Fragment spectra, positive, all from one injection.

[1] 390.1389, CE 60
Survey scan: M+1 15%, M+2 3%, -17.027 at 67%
strong (>30%): 105.033 [C7H5O+]
medium (5-30%): 197.081 [C10H13O4+] 179.070 [C10H11O3+] 105.044 95.049 [C6H7O+] 77.038 [C6H5+]
weak (<5%): 141.018 [C6H5O4+] 123.044 113.023 106.036 95.013 [C5H3O2+] 85.028 [C4H5O2+] 79.054
Annotation: C16H24NO10+; most likely C16H20O10 as [M+NH4]+. No structure assigned. Likely class: Organooxygen compounds. Elutes at 4.8 min.
Candidates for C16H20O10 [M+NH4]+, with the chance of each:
  0.30 O=C(OCC(O)COC1OC(C(=O)O)C(O)C(O)C1O)c1ccccc1
  0.09 O=C(OCC(CO)OC1OC(C(=O)O)C(O)C(O)C1O)c1ccccc1 (in silico)
  0.61 something else

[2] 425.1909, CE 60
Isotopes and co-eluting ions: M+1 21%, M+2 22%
strong (>30%): 425.192 [C20H29N2O8+ (precursor)] 147.092 [C9H11N2+]
medium (5-30%): 365.171 [C18H25N2O6+] 363.192 [C19H27N2O5+] 189.101 161.107 [C10H13N2+] 159.092 [C10H11N2+] 146.084 132.068 [C8H8N2+•] 131.060 [C8H7N2+] 120.080 [C8H10N+] 99.044 [C5H7O2+] 69.033 [C4H5O+]
weak (<5%): 406.316 259.913 148.096 138.837 59.021
Annotation: C20H29N2O8+; most likely C20H28N2O8 as [M+H]+. No structure assigned. Likely class: Benzimidazoles. Elutes at 4.8 min.

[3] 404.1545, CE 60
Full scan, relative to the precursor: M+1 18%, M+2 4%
strong (>30%): 91.054 [C7H7+]
medium (5-30%): 193.086 [C11H13O3+] 137.060 [C8H9O2+]
weak (<5%): 211.097 141.018 [C6H5O4+] 95.013 92.057 85.028 57.034
Annotation: C17H26NO10+; most likely C17H22O10 as [M+NH4]+. No structure assigned. Likely class: Organooxygen compounds. Elutes at 4.9 min.

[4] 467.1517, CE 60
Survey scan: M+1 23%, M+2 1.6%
strong (>30%): 467.152 [C20H28NaO11+ (precursor)]
medium (5-30%): 407.131 [C18H24NaO9+] 405.151 [C19H26NaO8+] 323.111 [C14H20NaO7+]
weak (<5%): 464.204 449.139 408.136 406.154 405.108 371.411 365.120 [C16H22NaO8+] 329.084 [C12H18NaO9+] 324.113 308.178 305.137 91.054 51.906 51.903
Annotation: C20H28NaO11+; most likely C20H28O11 as [M+Na]+. No structure assigned. Likely class: Saccharolipids. Elutes at 4.9 min.
Candidates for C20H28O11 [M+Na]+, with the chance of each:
  0.13 CC(O)(CC(=O)O)CC(=O)OCC1OC(OCCc2ccc(O)cc2)C(O)C(O)C1O (in silico)
  0.11 CC(O)(CC(=O)O)CC(=O)OCC1OC(Oc2ccc(CCO)cc2)C(O)C(O)C1O
  0.76 something else

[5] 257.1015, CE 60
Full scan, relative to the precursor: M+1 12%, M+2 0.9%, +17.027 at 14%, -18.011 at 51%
strong (>30%): 111.080 [C7H11O+] 95.049 [C6H7O+] 91.054 [C7H7+] 91.039 [C3H7O3+] 81.070 [C6H9+] 79.054 [C6H7+] 61.028 [C2H5O2+]
medium (5-30%): 211.096 [C11H15O4+] 195.102 [C11H15O3+] 137.060 [C8H9O2+] 123.080 [C8H11O+] 109.065 [C7H9O+] 105.070 [C8H9+] 105.045 93.070 [C7H9+] 81.034 [C5H5O+] 67.054 [C5H7+] 55.054 [C4H7+]
Annotation: Composition C12H17O6+; not identified further. Elutes at 4.9 min.

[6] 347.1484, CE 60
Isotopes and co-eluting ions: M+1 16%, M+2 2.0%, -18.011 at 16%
strong (>30%): 181.085 [C10H13O3+] 175.075 [C11H11O2+] 167.070 [C9H11O3+] 165.070 [C13H9+] 149.060 [C9H9O2+] 147.044 [C9H7O2+] 137.060 [C8H9O2+] 129.070 [C10H9+] 128.062 [C10H8+•] 123.044 [C7H7O2+] 121.065 [C8H9O+] 107.049 [C7H7O+] 95.049 [C6H7O+] 91.054 [C7H7+] 79.054 [C6H7+]
medium (5-30%): 152.062 [C12H8+•] 105.045 103.054 [C8H7+]
Annotation: C19H23O6+; most likely C19H22O6 as [M+H]+. No structure assigned. Elutes at 4.9 min.
Candidates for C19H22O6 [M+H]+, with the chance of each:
  0.13 Cedrusin, COc1cc(C2Oc3c(O)cc(CCCO)cc3C2CO)ccc1O
  0.10 COc1cc(C2Oc3cc(CCCO)ccc3OC2CO)ccc1O
  0.77 something else

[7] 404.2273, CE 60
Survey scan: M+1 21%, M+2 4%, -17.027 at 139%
strong (>30%): 207.138 [C13H19O2+] 189.127 [C13H17O+] 147.117 [C11H15+] 123.117 [C9H15+] 119.085 [C9H11+] 109.065 [C7H9O+] 105.070 [C8H9+] 91.054 [C7H7+] 85.028 [C4H5O2+] 81.070 [C6H9+] 79.054 [C6H7+]
medium (5-30%): 167.070 [C9H11O3+] 145.101 [C11H13+] 121.101 [C9H13+] 117.070 [C9H9+] 107.086 [C8H11+] 105.045 93.070 [C7H9+]
Annotation: C19H34NO8+; most likely C19H30O8 as [M+NH4]+. No structure assigned. Elutes at 4.8 min.

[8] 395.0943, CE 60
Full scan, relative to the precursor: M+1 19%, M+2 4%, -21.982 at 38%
strong (>30%): 395.095 [C16H20NaO10+ (precursor)] 219.063 [C10H12NaO4+]
medium (5-30%): 261.073 [C12H14NaO5+]
weak (<5%): 376.008 315.082 246.922 220.066 219.041 199.021 [C6H8NaO6+] 163.000 [C6H4NaO4+] 157.009 141.071 134.155 91.054 85.028 [C4H5O2+] 83.049 71.049
Annotation: C16H20NaO10+; most likely C16H20O10 as [M+Na]+. No structure assigned. Likely class: Organooxygen compounds. Elutes at 4.8 min.
Candidates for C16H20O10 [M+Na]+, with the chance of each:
  0.32 O=C(OCC(O)COC1OC(C(=O)O)C(O)C(O)C1O)c1ccccc1
  0.68 something else

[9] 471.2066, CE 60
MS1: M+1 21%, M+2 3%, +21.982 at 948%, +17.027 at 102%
strong (>30%): 145.086 [C7H13O3+] 71.049 [C4H7O+]
medium (5-30%): 131.070 [C6H11O3+] 127.075 [C7H11O2+] 113.060 [C6H9O2+] 101.060 [C5H9O2+] 97.028 [C5H5O2+] 85.065 [C5H9O+] 85.028 [C4H5O2+] 83.049 [C5H7O+]
weak (<5%): 146.089 127.039 [C6H7O3+] 109.028 105.033 [C7H5O+] 95.049 81.033 [C5H5O+] 69.033 [C4H5O+] 67.054
Annotation: C19H35O13+; most likely C19H34O13 as [M+H]+. No structure assigned. Elutes at 4.8 min.

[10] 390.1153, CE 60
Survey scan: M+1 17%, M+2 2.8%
strong (>30%): 390.116 [C17H21NNaO8+ (precursor)] 228.063 [C11H11NNaO3+]
medium (5-30%): 210.052 [C11H9NNaO2+] 185.042 [C6H10NaO5+] 182.058 [C10H9NNaO+]
weak (<5%): 229.067 228.087 228.039 203.052 [C6H12NaO6+] 173.042 [C5H10NaO5+] 161.059 149.023 69.034
Annotation: C17H21NNaO8+; most likely C17H21NO8 as [M+Na]+. No structure assigned. Likely class: Indoles and derivatives. Elutes at 4.8 min.
Candidates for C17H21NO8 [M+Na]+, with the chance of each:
  0.17 O=C(O)C(Cc1c[nH]c2ccccc12)OC1OC(CO)C(O)C(O)C1O (in silico)
  0.83 something else

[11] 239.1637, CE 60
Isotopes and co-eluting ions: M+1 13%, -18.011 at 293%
strong (>30%): 221.153 [C14H21O2+] 165.091 [C10H13O2+] 139.075 [C8H11O2+] 119.085 [C9H11+] 109.101 [C8H13+] 105.070 [C8H9+] 95.085 [C7H11+] 91.054 [C7H7+] 67.054 [C5H7+]
medium (5-30%): 203.142 [C14H19O+] 189.127 [C13H17O+] 153.091 [C9H13O2+] 147.117 [C11H15+] 145.101 [C11H13+] 125.060 [C7H9O2+] 123.080 [C8H11O+] 81.070 [C6H9+] 79.054 [C6H7+]
Annotation: C14H23O3+; most likely C14H22O3 as [M+H]+. No structure assigned. Elutes at 4.8 min.

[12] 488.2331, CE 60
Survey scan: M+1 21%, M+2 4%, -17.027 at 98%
strong (>30%): 145.086 [C7H13O3+] 71.049 [C4H7O+]
medium (5-30%): 131.070 [C6H11O3+] 127.075 [C7H11O2+] 101.060 [C5H9O2+] 85.065 [C5H9O+]
weak (<5%): 191.091 146.089 127.039 113.060 [C6H9O2+] 109.028 97.028 [C5H5O2+] 95.049 85.028 83.049 81.033 [C5H5O+] 69.033 [C4H5O+] 67.054
Annotation: C19H38NO13+; most likely C19H34O13 as [M+NH4]+. No structure assigned. Elutes at 4.8 min.

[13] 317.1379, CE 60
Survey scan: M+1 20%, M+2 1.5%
strong (>30%): 165.070 [C13H9+] 151.075 [C9H11O2+] 147.044 [C9H7O2+] 137.060 [C8H9O2+] 91.054 [C7H7+]
medium (5-30%): 271.096 [C16H15O4+] 210.067 [C14H10O2+•] 181.065 [C13H9O+] 178.077 [C14H10+•] 175.075 [C11H11O2+] 153.070 [C12H9+] 152.062 [C12H8+•] 149.060 [C9H9O2+] 129.070 [C10H9+] 128.062 [C10H8+•] 122.036 [C7H6O2+•] 121.065 [C8H9O+] 94.041 [C6H6O+•]
Annotation: C18H21O5+; most likely C18H20O5 as [M+H]+. No structure assigned. Elutes at 4.8 min.

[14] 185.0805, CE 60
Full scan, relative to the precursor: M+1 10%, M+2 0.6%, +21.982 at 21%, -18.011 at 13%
strong (>30%): 185.081 [C9H13O4+ (precursor)] 154.062 [C8H10O3+•] 153.054 [C8H9O3+] 139.039 [C7H7O3+] 125.060 [C7H9O2+] 110.036 [C6H6O2+•] 95.013 [C5H3O2+]
medium (5-30%): 170.057 127.039 [C6H7O3+] 117.980 116.972 111.044 [C6H7O2+] 99.044 [C5H7O2+] 95.049 [C6H7O+] 82.041 79.018 [C5H3O+] 68.997 [C3HO2+] 65.038 [C5H5+]
Annotation: C9H13O4+; most likely C9H12O4 as [M+H]+. No structure assigned. Likely class: Phenols. Elutes at 4.9 min.
Candidates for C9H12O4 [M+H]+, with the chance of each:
  0.20 3,4,5-Trimethoxyphenol, COc1cc(O)cc(OC)c1OC
  0.06 2,4,5-trimethoxyphenol, COc1cc(OC)c(OC)cc1O
  0.06 2,3,5-trimethoxyphenol, COc1cc(O)c(OC)c(OC)c1
  0.68 something else

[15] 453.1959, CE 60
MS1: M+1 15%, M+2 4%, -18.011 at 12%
strong (>30%): 145.086 [C7H13O3+] 101.060 [C5H9O2+] 83.049 [C5H7O+] 71.049 [C4H7O+]
medium (5-30%): 151.039 [C8H7O3+] 137.060 [C8H9O2+] 127.075 [C7H11O2+] 127.039 [C6H7O3+] 123.044 [C7H7O2+] 114.091 109.028 [C6H5O2+] 97.028 [C5H5O2+] 91.054 [C7H7+] 85.065 [C5H9O+] 85.029 [C4H5O2+] 81.034 [C5H5O+] 69.034 [C4H5O+] 55.054 [C4H7+]
Annotation: Tentative composition C19H33O12+. Elutes at 4.8 min.

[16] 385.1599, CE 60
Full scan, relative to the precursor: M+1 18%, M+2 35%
strong (>30%): 206.081 [C11H12NO3+] 188.070 [C11H10NO2+] 160.076 [C10H10NO+] 130.065 [C9H8N+] 118.065 [C8H8N+]
medium (5-30%): 207.085 170.060 [C11H8NO+] 146.060 [C9H8NO+] 144.081 [C10H10N+] 143.073 [C10H9N+•] 142.065 [C10H8N+] 132.081 [C9H10N+] 117.057 [C8H7N+•] 115.054 [C9H7+] 91.054 [C7H7+] 85.028 [C4H5O2+] 69.033 [C4H5O+]
weak (<5%): 97.028 [C5H5O2+]
Annotation: C17H25N2O8+; most likely C17H21NO8 as [M+NH4]+. No structure assigned. Elutes at 4.8 min.
Candidates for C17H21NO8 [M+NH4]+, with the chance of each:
  0.14 O=C(O)C(Cc1c[nH]c2ccccc12)OC1OC(CO)C(O)C(O)C1O (in silico)
  0.03 O=C(OC1OC(CO)C(O)C(O)C1O)C(O)Cc1cc2ccccc2[nH]1
  0.83 something else

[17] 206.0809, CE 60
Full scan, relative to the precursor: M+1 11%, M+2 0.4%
strong (>30%): 188.070 [C11H10NO2+] 160.076 [C10H10NO+] 130.065 [C9H8N+ indolylmethyl (quinolinium)] 118.065 [C8H8N+ (*c1c[nH]c2ccccc12)]
medium (5-30%): 206.081 [C11H12NO3+ (precursor)] 188.034 170.060 [C11H8NO+] 146.060 [C9H8NO+] 144.081 [C10H10N+] 143.073 [C10H9N+•] 142.065 [C10H8N+] 132.081 [C9H10N+ (*Cc1c[nH]c2ccccc12)] 131.073 117.057 [C8H7N+•] 115.054 [C9H7+] 91.054 [C7H7+]
weak (<5%): 117.069 [C9H9+] 103.054 [C8H7+]
Annotation: Level 2: Indolelactic acid | C11H11NO3 | [M+H]+ | O=C(O)C(O)Cc1c[nH]c2ccccc12. Class: Indoles and derivatives. Co-elutes with scan 16, which gives this ion as a fragment: possibly formed in the source. Elutes at 4.8 min.

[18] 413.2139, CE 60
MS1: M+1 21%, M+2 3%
strong (>30%): 413.214 [C19H34NaO8+ (precursor)]
weak (<5%): 229.191 203.052 [C6H12NaO6+] 131.070 [C6H11O3+] 114.963 [CNaO5+] 58.988 57.034 [C3H5O+]
Annotation: C19H34NaO8+; most likely C19H34O8 as [M+Na]+. No structure assigned. Another ion of the same compound would help confirm this. Elutes at 5.0 min.

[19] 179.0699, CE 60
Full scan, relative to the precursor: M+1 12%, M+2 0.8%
strong (>30%): 105.033 [C7H5O+]
medium (5-30%): 179.070 [C10H11O3+ (precursor)] 123.044 [C7H7O2+] 105.044 95.049 [C6H7O+] 79.054 [C6H7+] 77.038 [C6H5+] 57.034 [C3H5O+]
weak (<5%): 147.044 119.049 91.054 [C7H7+]
Annotation: Composition C10H11O3+; not identified further. Elutes at 4.8 min.

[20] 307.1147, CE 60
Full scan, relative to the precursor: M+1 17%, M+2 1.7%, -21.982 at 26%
strong (>30%): 307.115 [C14H20NaO6+ (precursor)] 232.071 [C11H13NaO4+•]
medium (5-30%): 276.096
weak (<5%): 233.074 217.046 123.044
Annotation: C14H20NaO6+; most likely C14H20O6 as [M+Na]+. No structure assigned. Likely class: Cinnamyl alcohols. Elutes at 5.0 min.
Candidates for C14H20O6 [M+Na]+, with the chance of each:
  0.48 COc1cc(C=CCO)cc(OC)c1OC(CO)CO
  0.52 something else

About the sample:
Organism or sample type: Quercus ilex
Acquired on: Thermo Q Exactive Orbitrap
Study design: Holm oak seedlings from two populations were either kept well watered and uninoculated or exposed to combined stress (Phytophthora cinnamomi inoculation plus withheld water). Leaf metabolomes were compared on day 12 to find pathways tied to pathogen and drought response.
Method: positive mode
Material: leaf
Time: day 12
Treatment: control (watered, not inoculated)
Sample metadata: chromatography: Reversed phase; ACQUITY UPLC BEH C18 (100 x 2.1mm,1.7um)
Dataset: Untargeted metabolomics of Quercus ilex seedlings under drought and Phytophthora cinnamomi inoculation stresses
